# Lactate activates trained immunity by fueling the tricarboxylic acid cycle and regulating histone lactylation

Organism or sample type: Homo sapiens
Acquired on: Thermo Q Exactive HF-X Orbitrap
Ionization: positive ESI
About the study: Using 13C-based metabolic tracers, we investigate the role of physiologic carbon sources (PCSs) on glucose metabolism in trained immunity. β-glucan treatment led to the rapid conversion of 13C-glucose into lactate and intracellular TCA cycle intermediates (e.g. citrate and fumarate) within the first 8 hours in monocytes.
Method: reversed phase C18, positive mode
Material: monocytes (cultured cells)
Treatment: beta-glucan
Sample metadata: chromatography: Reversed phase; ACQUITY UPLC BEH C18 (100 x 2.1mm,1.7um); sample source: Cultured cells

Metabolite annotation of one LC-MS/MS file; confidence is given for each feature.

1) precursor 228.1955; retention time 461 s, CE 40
55.0545 22 C4H7+
67.0543 57 C5H7+
69.0699 28 C5H9+
81.0698 59 C6H9+
83.0855 27 C6H11+
93.0698 16 C7H9+
95.0854 100 C7H11+
97.1013 17 C7H13+
107.0858 19 C8H11+
109.1013 51 C8H13+
133.1012 22 C10H13+
175.1482 47 C13H19+
186.0297 16
193.1589 20 C13H21O+
Best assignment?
Ion formula C13H26NO2+; adduct and structure open.

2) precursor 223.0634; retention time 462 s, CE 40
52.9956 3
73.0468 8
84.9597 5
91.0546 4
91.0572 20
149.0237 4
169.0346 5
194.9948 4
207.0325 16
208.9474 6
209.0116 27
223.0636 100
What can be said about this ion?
Not annotated.

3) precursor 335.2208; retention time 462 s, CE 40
67.0543 39 C5H7+
79.0542 30 C6H7+
81.0698 37 C6H9+
91.0543 33 C7H7+
93.0699 36 C7H9+
95.0491 29 C6H7O+
105.0699 26 C8H9+
107.0856 24 C8H11+
119.0855 32 C9H11+
145.1013 34 C11H13+
191.1430 60 C13H19O+
299.1998 63 C20H27O2+
317.2105 50 C20H29O3+
335.2212 100 precursor
What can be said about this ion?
Ion formula C20H31O4+; adduct and structure open.
Candidates for C20H32O5 [M+H-H2O]+, with the chance of each: PGI2, CCCCCC(O)C=CC1C(O)CC2OC(=CCCCC(=O)O)CC21, p=0.30; Thromboxane A2, CCCCCC(O)C=CC1OC2CC(O2)C1CC=CCCCC(=O)O, p=0.08; Prostaglandin H2, CCCCCC(O)C=CC1C2CC(OO2)C1CC=CCCCC(=O)O, p=0.08; Prostaglandin E2, CCCCCC(O)C=CC1C(O)CC(=O)C1CC=CCCCC(=O)O, p=0.07; none of these, p=0.47

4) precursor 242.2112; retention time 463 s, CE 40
55.0545 22 C4H7+
67.0544 22 C5H7+
69.0700 20 C5H9+
81.0699 40 C6H9+
88.0757 100 C4H10NO+
95.0855 66 C7H11+
97.1012 19 C7H13+
109.1013 31 C8H13+
116.9720 81
173.0104 19
174.9902 33
189.1638 32 C14H21+
207.1746 35 C14H23O+
212.2370 97
Best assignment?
Ion formula C14H28NO2+; adduct and structure open.

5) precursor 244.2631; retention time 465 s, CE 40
57.0701 3 C4H9+
58.0653 9 C3H8N+
61.0640 1 C3H9O+
61.0660 1
71.0856 2 C5H11+
72.0808 2 C4H10N+
74.0600 1 C3H8NO+
76.0757 6 C3H10NO+
85.1011 1 C6H13+
226.1799 1
226.2523 3 C15H32N+
244.2631 100 precursor
Annotation?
Ion C15H34NO+, likely [M+H]+ of C15H33NO; structure open.
Candidates for C15H33NO [M+H]+, with the chance of each: 2-[dodecyl(methyl)amino]ethanol, CCCCCCCCCCCCN(C)CCO, p=0.17; none of these, p=0.83

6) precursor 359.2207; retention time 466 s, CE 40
79.0542 59 C6H7+
81.0699 60 C6H9+
91.0543 78 C7H7+
93.0698 43 C7H9+
105.0698 51 C8H9+
117.0696 49 C9H9+
119.0858 37 C9H11+
129.0699 63 C10H9+
131.0855 50 C10H11+
145.1009 38 C11H13+
173.1324 37 C13H17+
323.1983 46
341.2098 69 C22H29O3+
359.2209 100 precursor
Which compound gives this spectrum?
Ion formula C22H31O4+; adduct and structure open.

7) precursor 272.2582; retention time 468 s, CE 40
57.0701 4 C4H9+
58.0653 3
70.0651 3
71.0855 2
86.0600 12 C4H8NO+
93.0365 3
100.0757 21 C5H10NO+
118.0862 2
212.2377 1
218.8683 2
254.2475 100 C16H32NO+
272.2579 42 precursor
Which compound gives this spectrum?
Ion formula C16H34NO2+; adduct and structure open. Possibly formed in the source.

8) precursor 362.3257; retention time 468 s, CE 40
57.0701 3 C4H9+
70.0652 10 C4H8N+
72.0808 2 C4H10N+
84.0806 2 C5H10N+
86.0964 4 C5H12N+
88.0756 4 C4H10NO+
102.0915 2 C5H12NO+
119.9141 2
132.1020 3 C6H14NO2+
146.1177 4 C7H16NO2+
169.8350 2
256.2631 15 C16H34NO+
300.2891 24 C18H38NO2+
362.3258 100 precursor
Which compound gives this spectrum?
Ion formula C20H44NO4+; adduct and structure open.

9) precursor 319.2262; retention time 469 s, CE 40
79.0542 39 C6H7+
81.0699 39 C6H9+
91.0543 52 C7H7+
93.0700 38 C7H9+
105.0698 45 C8H9+
117.0699 29 C9H9+
131.0859 37 C10H11+
143.0855 33 C11H11+
145.1013 28 C11H13+
157.1012 28 C12H13+
257.2664 38
283.2056 34 C20H27O+
301.2158 100 C20H29O2+
319.2257 67 precursor
Annotation?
Ion formula C20H31O3+; adduct and structure open.

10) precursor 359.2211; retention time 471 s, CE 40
67.0544 43 C5H7+
79.0542 66 C6H7+
81.0699 51 C6H9+
91.0543 70 C7H7+
105.0699 33 C8H9+
117.0698 35 C9H9+
119.0856 38 C9H11+
129.0699 39 C10H9+
131.0857 58 C10H11+
143.0858 42 C11H11+
171.1170 38 C13H15+
323.1995 34 C22H27O2+
341.2096 79 C22H29O3+
359.2205 100 precursor
What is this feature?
Ion formula C22H31O4+; adduct and structure open.

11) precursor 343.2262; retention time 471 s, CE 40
67.0543 39 C5H7+
79.0543 41 C6H7+
85.0284 55 C4H5O2+
91.0543 46 C7H7+
93.0699 45 C7H9+
95.0855 37 C7H11+
105.0699 38 C8H9+
119.0856 37 C9H11+
129.0697 40 C10H9+
131.0854 39 C10H11+
143.0854 35 C11H11+
169.1010 36 C13H13+
325.2156 82 C22H29O2+
343.2255 100 precursor
Best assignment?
Ion formula C22H31O3+; adduct and structure open.

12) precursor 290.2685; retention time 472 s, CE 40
56.0496 4 C3H6N+
57.0701 6 C4H9+
58.0654 3 C3H8N+
60.0445 2 C2H6NO+
70.0651 2 C4H8N+
71.0855 3 C5H11+
74.0599 5 C3H8NO+
88.0756 25 C4H10NO+
118.0861 3 C5H12NO2+
122.0810 4 C4H12NO3+
208.9446 2
242.2475 32 C15H32NO+
259.1661 3
290.2684 100 precursor
Identity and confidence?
Ion C16H36NO3+, likely [M+H]+ of C16H35NO3; structure open.
Candidates for C16H35NO3 [M+H]+, with the chance of each: N,N-bis(2-hydroxyethyl)dodecan-1-amine oxide, CCCCCCCCCCCC[N+]([O-])(CCO)CCO, p=0.49; none of these, p=0.51

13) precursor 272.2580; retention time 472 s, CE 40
57.0701 3 C4H9+
71.0855 2
75.0439 1
86.0600 1
93.0365 2
100.0757 3 C5H10NO+
104.0704 1
117.0731 1
198.2216 59 C13H28N+
212.2373 1
218.8681 1
219.8756 1
254.2474 12 C16H32NO+
272.2578 100 precursor
What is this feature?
Ion formula C16H34NO2+; adduct and structure open. Possibly formed in the source.

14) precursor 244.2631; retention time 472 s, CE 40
57.0701 15 C4H9+
57.8930 1
62.0602 12 C2H8NO+
71.0855 10 C5H11+
81.0698 2 C6H9+
85.1011 7 C6H13+
117.0699 2
131.0855 2
144.0443 1
185.1322 1
201.0254 2
226.1799 7
230.8100 1
244.2631 100 precursor
What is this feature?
Ion C15H34NO+, likely [M+H]+ of C15H33NO; structure open.
Candidates for C15H33NO [M+H]+, with the chance of each: 2-(tridecan-2-ylamino)ethanol, CCCCCCCCCCCC(C)NCCO, p=0.15; none of these, p=0.85

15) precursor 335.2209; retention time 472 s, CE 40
67.0543 42 C5H7+
79.0542 50 C6H7+
81.0698 37 C6H9+
91.0542 69 C7H7+
93.0698 43 C7H9+
95.0855 37 C7H11+
105.0699 63 C8H9+
107.0492 56 C7H7O+
119.0854 49 C9H11+
151.1118 43
191.1430 44 C13H19O+
299.2001 53 C20H27O2+
317.2100 72 C20H29O3+
335.2201 100 precursor
Best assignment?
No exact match. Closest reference: Prostaglandin A1, CCCCCC(O)C=CC1C=CC(=O)C1CCCCCCC(=O)O ([M+H-H2O]+ 319.2268), shifted by +15.9949 (+O). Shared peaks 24, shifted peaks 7. That gives C20H31O4+. The formula is firmer than the structure.

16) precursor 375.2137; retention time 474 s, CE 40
79.0542 1 C6H7+
93.0697 1 C7H9+
102.9626 1
107.0856 1 C8H11+
117.0694 1 C9H9+
195.0627 4 C8H12NaO4+
245.1144 2 C13H18NaO3+
303.7584 1
345.0866 1
357.2046 1 C20H30NaO4+
375.2133 100 precursor
Identity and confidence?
Ion C20H32NaO5+, likely [M+Na]+ of C20H32O5; structure open.

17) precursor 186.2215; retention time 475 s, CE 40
57.0701 65 C4H9+
67.0543 8
69.0698 5 C5H9+
71.0491 6
71.0855 60 C5H11+
81.0698 5
85.1011 27 C6H13+
95.0855 11
109.1012 7
118.9673 19
119.9750 18
134.9624 6
137.0960 7
186.2216 100 precursor
Annotation?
Ion formula C12H28N+; adduct and structure open.

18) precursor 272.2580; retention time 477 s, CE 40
55.0544 2
57.0701 4 C4H9+
69.0700 2
71.0855 3 C5H11+
86.0963 2
93.0366 3
95.0852 1
100.0756 2
104.1068 2
198.2215 50 C13H28N+
218.8685 2
254.2112 9
254.2473 6 C16H32NO+
272.2578 100 precursor
Best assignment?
Ion C16H34NO2+, likely [M+H]+ of C16H33NO2; structure open.

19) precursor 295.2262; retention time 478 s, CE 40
67.0543 54 C5H7+
71.0855 54 C5H11+
79.0542 41 C6H7+
81.0698 49 C6H9+
91.0542 31 C7H7+
93.0698 49 C7H9+
95.0855 39 C7H11+
99.0805 52 C6H11O+
105.0698 37 C8H9+
133.0648 100 C9H9O+
151.1117 54 C10H15O+
161.1323 29 C12H17+
163.1115 29 C11H15O+
277.2155 77 C18H29O2+
Which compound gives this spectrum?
Ion formula C18H31O3+; adduct and structure open.

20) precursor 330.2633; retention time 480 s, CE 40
55.0545 20 C4H7+
67.0543 19 C5H7+
71.0855 21 C5H11+
79.0542 15 C6H7+
81.0698 21 C6H9+
83.0855 23 C6H11+
97.1012 48 C7H13+
99.0803 21 C6H11O+
107.0856 16 C8H11+
125.0961 40 C8H13O+
151.1118 23 C10H15O+
189.1120 100 C9H17O4+
277.2155 68 C18H29O2+
295.2259 16 C18H31O3+
Identity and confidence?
Ion formula C18H36NO4+; adduct and structure open. Likely class: Fatty Acyls.

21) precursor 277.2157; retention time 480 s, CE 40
67.0543 34 C5H7+
71.0856 16 C5H11+
79.0542 40 C6H7+
81.0699 30 C6H9+
91.0542 25 C7H7+
93.0699 48 C7H9+
95.0855 19 C7H11+
105.0698 19 C8H9+
107.0855 32 C8H11+
121.1012 22 C9H13+
135.1168 20 C10H15+
163.1116 15 C11H15O+
259.2057 15 C18H27O+
277.2156 100 precursor
Which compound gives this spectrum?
Ion formula C18H29O2+; adduct and structure open. Co-elutes with 19, which gives this ion as a fragment: possibly formed in the source.

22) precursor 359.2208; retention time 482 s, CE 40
67.0543 43 C5H7+
79.0542 52 C6H7+
81.0698 43 C6H9+
91.0543 56 C7H7+
93.0698 42 C7H9+
95.0854 33 C7H11+
105.0700 43 C8H9+
117.0697 46 C9H9+
119.0853 28 C9H11+
129.0697 32 C10H9+
131.0855 65 C10H11+
145.1010 29 C11H13+
341.2103 55 C22H29O3+
359.2194 100 precursor
Identity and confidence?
Ion C22H31O4+, likely [M+H]+ of C22H30O4; structure open.
Candidates for C22H30O4 [M+H]+, with the chance of each: Canrenoic acid, CC12CCC(=O)C=C1C=CC1C2CCC2(C)C1CCC2(O)CCC(=O)O, p=0.23; 13-epi-13-J4-NeuroP, CCC1C(=O)C=CC1C=CC(O)CC=CCC=CCC=CCCC(=O)O, p=0.04; none of these, p=0.73

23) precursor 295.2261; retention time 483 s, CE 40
55.0545 26 C4H7+
67.0543 80 C5H7+
79.0542 30 C6H7+
81.0699 38 C6H9+
93.0699 39 C7H9+
95.0855 30 C7H11+
97.1011 32 C7H13+
107.0853 36 C8H11+
109.1012 33 C8H13+
125.0961 30 C8H13O+
151.1116 31 C10H15O+
189.1122 32
277.2156 100 C18H29O2+
295.2256 26 precursor
What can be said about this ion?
Ion formula C18H31O3+; adduct and structure open. Likely class: Fatty Acyls.

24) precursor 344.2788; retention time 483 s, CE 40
60.0809 10 C3H10N+
67.0543 15 C5H7+
81.0699 11 C6H9+
85.0284 100 C4H5O2+
89.0597 22
91.0542 9 C7H7+
93.0699 9 C7H9+
133.0856 8
152.1369 8
192.9049 9
277.0100 7
303.7515 11
339.9432 7
344.2786 86 precursor
What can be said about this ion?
Ion formula C19H38NO4+; adduct and structure open.

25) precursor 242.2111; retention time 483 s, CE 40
55.0545 12 C4H7+
67.0543 14 C5H7+
69.0700 14 C5H9+
71.0492 14 C4H7O+
81.0699 22 C6H9+
83.0854 12 C6H11+
91.0541 6 C7H7+
93.0698 8 C7H9+
95.0855 29 C7H11+
109.1011 15 C8H13+
133.1010 8 C10H13+
175.1481 7 C13H19+
210.1851 21 C13H24NO+
242.2112 100 precursor
Best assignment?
Ion C14H28NO2+, likely [M+H]+ of C14H27NO2; structure open.
Candidates for C14H27NO2 [M+H]+, with the chance of each: methyl (Z)-13-aminotridec-8-enoate, COC(=O)CCCCCCC=CCCCCN, p=0.30; none of these, p=0.70

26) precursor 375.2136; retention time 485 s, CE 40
56.9102 2
79.0541 2 C6H7+
91.0543 4 C7H7+
93.0700 2 C7H9+
95.0854 3 C7H11+
119.0853 2 C9H11+
131.0854 3 C10H11+
195.0627 2 C8H12NaO4+
208.9464 3
235.0937 3 C11H16NaO4+
303.7470 2
303.7629 2
357.2045 4 C20H30NaO4+
375.2135 100 precursor
What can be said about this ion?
Ion formula C20H32NaO5+; adduct and structure open.
Candidates for C20H32O5 [M+Na]+, with the chance of each: PGI2, CCCCCC(O)C=CC1C(O)CC2OC(=CCCCC(=O)O)CC21, p=0.23; 15-keto-PGF2alpha (LMFA03010026), CCCCCC(=O)C=CC1C(O)CC(O)C1CC=CCCCC(=O)O, p=0.05; Levuglandin D2, CCCCCC(O)C=CC(C(C)=O)C(C=O)CC=CCCCC(=O)O, p=0.03; none of these, p=0.69

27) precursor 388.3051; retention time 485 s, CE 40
55.0544 1
57.0337 1
60.0809 8 C3H10N+
69.0699 3
83.0855 1
85.0284 100 C4H5O2+
97.1011 1
103.0389 2
144.1019 4
145.0494 5 C6H9O4+
311.2210 3
329.2312 1
388.3047 82 precursor
What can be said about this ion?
Fragments are those of a acylcarnitine. Mass fits CAR 14:0;O, C21H41NO5, as [M+H]+.

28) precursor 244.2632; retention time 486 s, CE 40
57.0701 6 C4H9+
58.0653 1 C3H8N+
61.0640 1 C3H9O+
61.0660 1
62.0602 4 C2H8NO+
71.0855 4 C5H11+
85.1011 2 C6H13+
226.1798 1
226.2527 5 C15H32N+
244.2630 100 precursor
What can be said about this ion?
Ion C15H34NO+, likely [M+H]+ of C15H33NO; structure open.
Candidates for C15H33NO [M+H]+, with the chance of each: 2-(tridecan-2-ylamino)ethanol, CCCCCCCCCCCC(C)NCCO, p=0.15; none of these, p=0.85

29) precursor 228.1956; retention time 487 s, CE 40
55.0545 21 C4H7+
67.0543 48 C5H7+
69.0699 18 C5H9+
81.0699 45 C6H9+
83.0855 32 C6H11+
93.0698 12 C7H9+
95.0855 100 C7H11+
97.1012 18 C7H13+
109.1011 49 C8H13+
119.0855 11 C9H11+
133.1011 14 C10H13+
175.1481 47 C13H19+
193.1589 22 C13H21O+
228.1951 11 precursor
What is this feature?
Ion formula C13H26NO2+; adduct and structure open.

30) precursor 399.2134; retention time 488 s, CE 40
54.8948 1
121.0282 3 C7H5O2+
128.0621 1
133.0215 1
157.0650 4 C11H9O+
180.0577 1
213.0545 14 C13H9O3+
213.9462 1
221.0780 1 C10H14NaO4+
303.7541 1
305.0808 1
381.2042 2 C22H30NaO4+
382.2571 1
399.2131 100 precursor
Identity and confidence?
Ion formula C22H32NaO5+; adduct and structure open. This ion alone may not settle the call.
